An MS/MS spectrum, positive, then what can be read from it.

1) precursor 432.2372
strong (>30%): 102.055 [C4H8NO2+] 120.065 [C4H10NO3+] 164.070 [C9H10NO2+] 195.117 [C15H15+] 251.179 [C19H23+] 253.195 [C19H25+] 267.174 [C19H23O+] 269.190 [C19H25O+] 271.205 [C19H27O+] 284.164 [C18H22NO2+] 295.169 [C20H23O2+] 342.205 [C21H28NO3+] 370.200 [C22H28NO4+] 392.066 413.296 414.227 [C24H32NO5+] 432.238 [precursor]
medium (5-30%): 161.132 [C12H17+] 272.208 283.168 [C19H23O2+] 313.180 [C20H25O3+] 333.088
Likely formula C24H33NO6 ([M+H]+, ion C24H34NO6+). Eluted at 311 s.

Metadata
Organism: Alternaria
Instrument: Q Exactive
Time: 3 weeks
Material: fungal culture extract
Method: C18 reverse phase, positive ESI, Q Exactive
Extract: ethyl acetate
Data set: Chemical and Genetic Fungal Diversity
